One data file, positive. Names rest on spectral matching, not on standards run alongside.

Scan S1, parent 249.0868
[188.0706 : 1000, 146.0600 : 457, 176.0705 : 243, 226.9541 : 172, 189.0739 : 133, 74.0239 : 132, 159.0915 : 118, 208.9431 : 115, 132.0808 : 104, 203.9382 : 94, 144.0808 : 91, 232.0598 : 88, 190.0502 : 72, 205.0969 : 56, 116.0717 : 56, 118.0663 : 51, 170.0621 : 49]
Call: Ion C12H13N2O4+, likely [M+H]+ of C12H12N2O4; structure open. Confidence 0.97. Retention time: 53 s.
Fragment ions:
  232.0598: C12H10NO4+ (NH3 lost)
  205.0969: C11H13N2O2+ (CO2 lost)
  190.0502: C10H8NO3+ (C2H5NO lost)
  188.0706: C11H10NO2+ (CH3NO2 lost)
  176.0705: C10H10NO2+ (C2H3NO2 lost)
  159.0915: C10H11N2+ (C2H2O4 lost)
  146.0600: C9H8NO+ (C3H5NO3 lost)
  144.0808: C10H10N+ (C2H3NO4 lost)
  132.0808: C9H10N+ (C3H3NO4 lost)
  74.0239: C2H4NO2+ (C10H9NO2 lost)
Ranked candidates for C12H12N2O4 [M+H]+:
  2-(carboxyamino)-3-(1H-indol-3-yl)propanoic acid, O=C(O)NC(Cc1c[nH]c2ccccc12)C(=O)O: 0.38
  3-(2-amino-2-carboxyethyl)indole-1-carboxylic acid, NC(Cc1cn(C(=O)O)c2ccccc12)C(=O)O: 0.35
  other: 0.27

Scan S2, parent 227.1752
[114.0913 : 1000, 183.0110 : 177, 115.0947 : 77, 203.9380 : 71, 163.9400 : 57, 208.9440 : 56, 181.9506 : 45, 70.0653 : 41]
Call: The ion is C12H23N2O2+. Confidence 0.98. Retention time: 56 s.
Fragment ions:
  114.0913: C6H12NO+ (C6H11NO lost)
  70.0653: C4H8N+ (C8H15NO2 lost)

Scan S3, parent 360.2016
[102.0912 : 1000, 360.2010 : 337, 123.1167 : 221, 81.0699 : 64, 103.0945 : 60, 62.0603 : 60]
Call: Ion C17H30NO7+, likely [M+H]+ of C17H29NO7; structure open. Confidence 0.92. Retention time: 58 s.
Fragment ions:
  360.2010: C17H30NO7+ precursor
  123.1167: C9H15+
  102.0912: C5H12NO+
  81.0699: C6H9+
  62.0603: C2H8NO+
Ranked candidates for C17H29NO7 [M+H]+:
  CC1(C)CC(OC(=O)CC(CC(=O)O)C(=O)O)CC(C)(C)N1CCO (in silico): 0.13
  other: 0.87

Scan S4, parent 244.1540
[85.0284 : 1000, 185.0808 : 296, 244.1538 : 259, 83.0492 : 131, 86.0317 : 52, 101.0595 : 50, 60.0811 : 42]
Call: CAR 5:1, C12H22NO4, [M]+ (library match). Belongs to acylcarnitine. Retention time: 59 s.
Fragment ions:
  244.1538: C12H22NO4+ precursor
  185.0808: C9H13O4+ (C3H9N lost)
  101.0595: C5H9O2+ (C7H13NO2 lost)
  85.0284: C4H5O2+ (C8H17NO2 lost)
  83.0492: C5H7O+ (C7H15NO3 lost)
  60.0811: C3H10N+ (C9H12O4 lost)

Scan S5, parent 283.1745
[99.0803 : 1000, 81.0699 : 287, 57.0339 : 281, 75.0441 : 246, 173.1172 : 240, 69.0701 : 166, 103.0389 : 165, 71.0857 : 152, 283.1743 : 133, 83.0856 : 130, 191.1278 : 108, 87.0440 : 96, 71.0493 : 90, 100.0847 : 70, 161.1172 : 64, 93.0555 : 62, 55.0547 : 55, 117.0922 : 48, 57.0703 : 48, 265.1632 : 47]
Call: Ion C12H27O7+, likely [M+H]+ of C12H26O7; structure open. Likely class: Glycerolipids. Confidence 0.99. Retention time: 62 s.
Fragment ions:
  283.1743: C12H27O7+ precursor
  265.1632: C12H25O6+ (H2O lost)
  191.1278: C9H19O4+ (C3H8O3 lost)
  173.1172: C9H17O3+ (C3H10O4 lost)
  161.1172: C8H17O3+ (C4H10O4 lost)
  103.0389: C4H7O3+ (C8H20O4 lost)
  99.0803: C6H11O+ (C6H16O6 lost)
  93.0555: C3H9O3+ (C9H18O4 lost)
  87.0440: C4H7O2+ (C8H20O5 lost)
  83.0856: C6H11+
  81.0699: C6H9+
  75.0441: C3H7O2+
  71.0857: C5H11+
  71.0493: C4H7O+
  69.0701: C5H9+
  57.0703: C4H9+
  57.0339: C3H5O+
  55.0547: C4H7+
Ranked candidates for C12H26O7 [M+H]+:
  CCC(CO)(COCC(O)CO)COCC(O)CO: 0.47
  CCC(CO)(COC(CO)CO)COC(CO)CO (in silico): 0.04
  other: 0.49

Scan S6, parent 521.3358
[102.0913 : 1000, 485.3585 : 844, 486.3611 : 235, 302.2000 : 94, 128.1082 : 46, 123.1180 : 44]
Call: No confident match or formula. Retention time: 67 s.

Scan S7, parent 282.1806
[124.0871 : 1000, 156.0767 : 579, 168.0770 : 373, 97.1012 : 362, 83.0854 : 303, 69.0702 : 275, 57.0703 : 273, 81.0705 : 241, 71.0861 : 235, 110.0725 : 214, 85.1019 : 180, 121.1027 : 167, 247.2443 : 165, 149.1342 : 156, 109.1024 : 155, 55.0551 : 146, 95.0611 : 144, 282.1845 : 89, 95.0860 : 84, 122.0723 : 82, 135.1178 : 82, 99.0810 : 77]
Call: Best ion formula, uncertain: C14H24N3O3+. Confidence 0.59. Retention time: 69 s.
Fragment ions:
  168.0770: C7H10N3O2+ (C7H14O lost)
  156.0767: C6H10N3O2+ (C8H14O lost)
  124.0871: C6H10N3+ (C8H14O3 lost)
  99.0810: C6H11O+ (C8H13N3O2 lost)
  97.1012: C7H13+ (C7H11N3O3 lost)
  95.0860: C7H11+ (C7H13N3O3 lost)
  95.0611: C5H7N2+ (C9H17NO3 lost)
  85.1019: C6H13+ (C8H11N3O3 lost)
  83.0854: C6H11+ (C8H13N3O3 lost)
  81.0705: C6H9+
  71.0861: C5H11+
  69.0702: C5H9+
  57.0703: C4H9+
  55.0551: C4H7+

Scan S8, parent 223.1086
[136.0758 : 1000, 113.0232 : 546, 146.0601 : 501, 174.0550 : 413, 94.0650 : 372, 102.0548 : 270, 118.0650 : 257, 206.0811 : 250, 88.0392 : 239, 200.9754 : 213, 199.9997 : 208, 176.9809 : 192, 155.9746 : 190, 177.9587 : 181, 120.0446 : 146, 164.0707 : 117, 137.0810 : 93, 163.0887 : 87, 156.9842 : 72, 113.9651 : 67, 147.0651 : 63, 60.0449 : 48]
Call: Ion C11H15N2O3+, likely [M+H]+ of C11H14N2O3; structure open. Likely class: Organooxygen compounds. Confidence 0.93. Retention time: 71 s.
Fragment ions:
  206.0811: C11H12NO3+ (NH3 lost)
  174.0550: C10H8NO2+ (CH7NO lost)
  164.0707: C9H10NO2+ (C2H5NO lost)
  146.0601: C9H8NO+ (C2H7NO2 lost)
  136.0758: C8H10NO+ (C3H5NO2 lost)
  120.0446: C7H6NO+ (C4H9NO2 lost)
  118.0650: C8H8N+ (C3H7NO3 lost)
  113.0232: C5H5O3+ (C6H10N2 lost)
  102.0548: C4H8NO2+ (C7H7NO lost)
  94.0650: C6H8N+ (C5H7NO3 lost)
  88.0392: C3H6NO2+ (C8H9NO lost)
  60.0449: C2H6NO+ (C9H9NO2 lost)
Ranked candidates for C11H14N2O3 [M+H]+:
  methyl 2-amino-4-(2-aminophenyl)-4-oxobutanoate, COC(=O)C(N)CC(=O)c1ccccc1N (in silico): 0.22
  other: 0.78

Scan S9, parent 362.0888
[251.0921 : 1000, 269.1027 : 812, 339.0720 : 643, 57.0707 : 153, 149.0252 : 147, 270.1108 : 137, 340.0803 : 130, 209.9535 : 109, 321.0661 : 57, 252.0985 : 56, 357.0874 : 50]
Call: Unassigned. Retention time: 73 s.

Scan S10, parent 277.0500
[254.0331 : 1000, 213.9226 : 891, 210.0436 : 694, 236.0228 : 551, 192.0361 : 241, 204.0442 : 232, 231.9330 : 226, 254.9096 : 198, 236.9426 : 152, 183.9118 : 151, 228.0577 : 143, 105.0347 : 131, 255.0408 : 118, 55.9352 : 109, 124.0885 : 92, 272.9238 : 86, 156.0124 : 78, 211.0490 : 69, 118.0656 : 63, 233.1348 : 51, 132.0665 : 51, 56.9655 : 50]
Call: No annotation. Retention time: 83 s.

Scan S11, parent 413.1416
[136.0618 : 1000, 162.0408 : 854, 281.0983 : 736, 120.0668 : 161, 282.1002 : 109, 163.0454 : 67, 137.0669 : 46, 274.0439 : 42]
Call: [M+H]+ of N6-Threonylcarbamoyladenosine (C15H20N6O8); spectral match. CC(O)C(NC(=O)Nc1ncnc2c1ncn2C1OC(CO)C(O)C1O)C(=O)O A positional isomer or stereoisomer could give the same spectrum. Class: Purine nucleosides. Retention time: 90 s.
Fragment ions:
  162.0408: C6H4N5O+
  136.0618: C5H6N5+ protonated adenine

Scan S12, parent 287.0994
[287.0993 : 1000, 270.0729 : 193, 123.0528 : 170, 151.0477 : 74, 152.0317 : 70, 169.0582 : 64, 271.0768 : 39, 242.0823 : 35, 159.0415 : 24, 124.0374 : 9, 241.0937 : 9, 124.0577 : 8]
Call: [M+Na]+ of Phenylacetylglutamine (C13H16N2O4); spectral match. NC(=O)CCC(NC(=O)Cc1ccccc1)C(=O)O. Compound class: Organic acids and derivatives / Carboxylic acids and derivatives. Retention time: 91 s.
Fragment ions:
  287.0993: C13H16N2NaO4+ precursor
  270.0729: C13H13NNaO4+ (NH3 lost)
  169.0582: C5H10N2NaO3+ (C8H6O lost)
  152.0317: C5H7NNaO3+ (C8H9NO lost)
  151.0477: C5H8N2NaO2+ (C8H8O2 lost)
  123.0528: C4H8N2NaO+ (C9H8O3 lost)

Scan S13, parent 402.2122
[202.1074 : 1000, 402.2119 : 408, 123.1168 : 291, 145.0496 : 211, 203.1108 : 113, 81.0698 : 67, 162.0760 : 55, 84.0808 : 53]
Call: Ion C19H32NO8+, likely [M+H]+ of C19H31NO8; structure open. Likely class: Carboxylic acids and derivatives. Confidence 0.98. Retention time: 91 s.
Fragment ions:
  402.2119: C19H32NO8+ precursor
  202.1074: C9H16NO4+
  162.0760: C6H12NO4+
  145.0496: C6H9O4+
  123.1168: C9H15+
  84.0808: C5H10N+
  81.0698: C6H9+
Ranked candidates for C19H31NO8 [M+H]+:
  CC1(C)CC(OC(=O)CCC(=O)O)CC(C)(C)N1CCOC(=O)CCC(=O)O (in silico): 0.22
  other: 0.78

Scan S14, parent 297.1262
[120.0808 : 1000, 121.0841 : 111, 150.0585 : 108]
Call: [M+H]+, C14H20N2O3S, CSCCC(NC(=O)C(N)Cc1ccccc1)C(=O)O, H-Phe-Met-OH [level 2] No standard was run, so an isomer is possible. Compound class: Organic acids and derivatives / Carboxylic acids and derivatives. Retention time: 99 s.
Fragment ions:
  150.0585: C5H12NO2S+ (C9H9NO lost)
  120.0808: C8H10N+ phenylalanine immonium

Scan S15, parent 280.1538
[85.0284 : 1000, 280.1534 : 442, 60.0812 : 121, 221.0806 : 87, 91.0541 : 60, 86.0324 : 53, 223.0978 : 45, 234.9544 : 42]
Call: C15H22NO4, [M]+: Phenylacetyl-carnitine or an isomer (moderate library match). C[N+](C)(C)CC(CC(=O)O)OC(=O)Cc1ccccc1. Retention time: 101 s.
Fragment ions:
  280.1534: C15H22NO4+ precursor
  221.0806: C12H13O4+ (C3H9N lost)
  91.0541: C7H7+ (C8H15NO4 lost)
  85.0284: C4H5O2+ (C11H17NO2 lost)
  60.0812: C3H10N+

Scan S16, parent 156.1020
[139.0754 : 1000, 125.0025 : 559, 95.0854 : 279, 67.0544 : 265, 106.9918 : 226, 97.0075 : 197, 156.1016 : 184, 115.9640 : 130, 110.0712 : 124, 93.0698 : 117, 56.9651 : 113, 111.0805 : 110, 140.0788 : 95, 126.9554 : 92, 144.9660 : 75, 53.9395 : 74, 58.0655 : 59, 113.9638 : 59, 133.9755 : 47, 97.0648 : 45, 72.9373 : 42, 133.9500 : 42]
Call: The ion is C8H14NO2+. Confidence 0.98. Retention time: 105 s.
Fragment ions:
  156.1016: C8H14NO2+ precursor
  139.0754: C8H11O2+ (NH3 lost)
  111.0805: C7H11O+ (CH3NO lost)
  97.0648: C6H9O+ (C2H5NO lost)
  95.0854: C7H11+ (CH3NO2 lost)
  93.0698: C7H9+ (CH5NO2 lost)
  67.0544: C5H7+ (C3H7NO2 lost)
  58.0655: C3H8N+ (C5H6O2 lost)

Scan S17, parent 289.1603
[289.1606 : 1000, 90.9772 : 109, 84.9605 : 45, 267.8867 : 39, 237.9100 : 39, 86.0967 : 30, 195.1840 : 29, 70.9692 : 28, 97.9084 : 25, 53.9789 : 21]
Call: No annotation. Retention time: 110 s.

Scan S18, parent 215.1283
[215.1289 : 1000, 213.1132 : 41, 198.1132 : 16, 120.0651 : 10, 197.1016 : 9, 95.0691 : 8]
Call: No annotation. Retention time: 114 s.

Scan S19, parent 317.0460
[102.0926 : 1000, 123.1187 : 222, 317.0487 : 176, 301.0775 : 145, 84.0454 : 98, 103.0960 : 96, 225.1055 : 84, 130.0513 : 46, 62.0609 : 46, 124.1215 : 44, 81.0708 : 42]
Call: Unknown. Retention time: 115 s.

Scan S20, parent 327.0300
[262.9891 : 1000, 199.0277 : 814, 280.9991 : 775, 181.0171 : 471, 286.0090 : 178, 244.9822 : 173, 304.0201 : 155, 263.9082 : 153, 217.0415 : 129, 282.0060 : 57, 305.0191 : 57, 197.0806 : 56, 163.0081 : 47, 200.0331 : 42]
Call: Not annotated. Retention time: 117 s.

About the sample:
Organism: Homo sapiens
Acquired on: Q Exactive
Preparation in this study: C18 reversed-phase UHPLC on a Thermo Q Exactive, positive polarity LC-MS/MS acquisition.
Method: C18 RP-UHPLC, positive mode, Q Exactive
Material: blood plasma
Project: ONR HumanStudy
Tags: Sleep
